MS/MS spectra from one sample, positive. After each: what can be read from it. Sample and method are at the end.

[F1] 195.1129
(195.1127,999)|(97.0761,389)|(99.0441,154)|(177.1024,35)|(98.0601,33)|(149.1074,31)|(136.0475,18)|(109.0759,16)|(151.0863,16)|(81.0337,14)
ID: Composition C10H15N2O2+; not identified further. (p = 0.99). Eluted at 4.3 min.
Peak formulas, by exact mass: 195.1127 C10H15N2O2+ precursor; 177.1024 C10H13N2O+ (H2O lost); 151.0863 C8H11N2O+ (C2H4O lost); 149.1074 C9H13N2+ (CH2O2 lost); 109.0759 C6H9N2+ (C4H6O2 lost); 99.0441 C5H7O2+ (C5H8N2 lost); 98.0601 C5H8NO+ (C5H7NO lost); 97.0761 C5H9N2+ (C5H6O2 lost)

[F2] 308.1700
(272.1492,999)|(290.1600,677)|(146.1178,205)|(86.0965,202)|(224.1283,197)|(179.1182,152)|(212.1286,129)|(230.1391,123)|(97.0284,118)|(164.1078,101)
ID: Ion C13H26NO7+, likely [M+H]+ of C13H25NO7; structure open. Class: Carboxylic acids and derivatives. (p = 0.91). Eluted at 4.3 min.
Peak formulas, by exact mass: 290.1600 C13H24NO6+ (H2O lost); 272.1492 C13H22NO5+ (2 H2O lost); 230.1391 C11H20NO4+ (C2H6O3 lost); 224.1283 C12H18NO3+ (CH8O4 lost); 212.1286 C11H18NO3+ (C2H8O4 lost); 164.1078 C10H14NO+; 146.1178 C7H16NO2+; 97.0284 C5H5O2+; 86.0965 C5H12N+

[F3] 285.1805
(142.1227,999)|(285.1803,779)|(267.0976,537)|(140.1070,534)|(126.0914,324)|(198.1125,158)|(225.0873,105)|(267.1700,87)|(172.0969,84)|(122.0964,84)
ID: Composition C14H25N2O4+; not identified further. (p = 0.93). Eluted at 4.2 min.
Peak formulas, by exact mass: 285.1803 C14H25N2O4+ precursor; 267.1700 C14H23N2O3+ (H2O lost); 198.1125 C10H16NO3+ (C4H9NO lost); 172.0969 C8H14NO3+; 142.1227 C8H16NO+; 140.1070 C8H14NO+; 126.0914 C7H12NO+; 122.0964 C8H12N+

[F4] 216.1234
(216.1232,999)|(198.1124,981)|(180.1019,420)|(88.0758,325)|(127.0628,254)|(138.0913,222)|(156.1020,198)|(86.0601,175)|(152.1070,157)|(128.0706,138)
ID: Composition C10H18NO4+; not identified further. (p = 1.00). Eluted at 4.2 min.
Peak formulas, by exact mass: 216.1232 C10H18NO4+ precursor; 198.1124 C10H16NO3+ (H2O lost); 180.1019 C10H14NO2+ (2 H2O lost); 156.1020 C8H14NO2+ (C2H4O2 lost); 152.1070 C9H14NO+ (CH2O2 + H2O lost); 138.0913 C8H12NO+ (C2H6O3 lost); 128.0706 C6H10NO2+ (C4H8O2 lost); 88.0758 C4H10NO+; 86.0601 C4H8NO+

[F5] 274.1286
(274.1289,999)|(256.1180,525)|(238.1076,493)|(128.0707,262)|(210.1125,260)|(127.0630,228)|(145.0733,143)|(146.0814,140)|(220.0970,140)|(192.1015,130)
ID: Ion C12H20NO6+, likely [M+H]+ of C12H19NO6; structure open. (p = 0.90). Eluted at 4.3 min.
Peak formulas, by exact mass: 274.1289 C12H20NO6+ precursor; 256.1180 C12H18NO5+ (H2O lost); 238.1076 C12H16NO4+ (2 H2O lost); 220.0970 C12H14NO3+ (3 H2O lost); 210.1125 C11H16NO3+ (CH2O2 + H2O lost); 192.1015 C11H14NO2+ (CH6O4 lost); 146.0814 C6H12NO3+; 128.0707 C6H10NO2+

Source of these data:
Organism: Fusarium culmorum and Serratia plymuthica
Instrument: Q-Exactive
Preparation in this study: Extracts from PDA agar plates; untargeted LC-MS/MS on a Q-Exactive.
Run details: medium: PDA agar; treatment: co-culture interaction zone
Study: Fusarium - Serratia Interaction
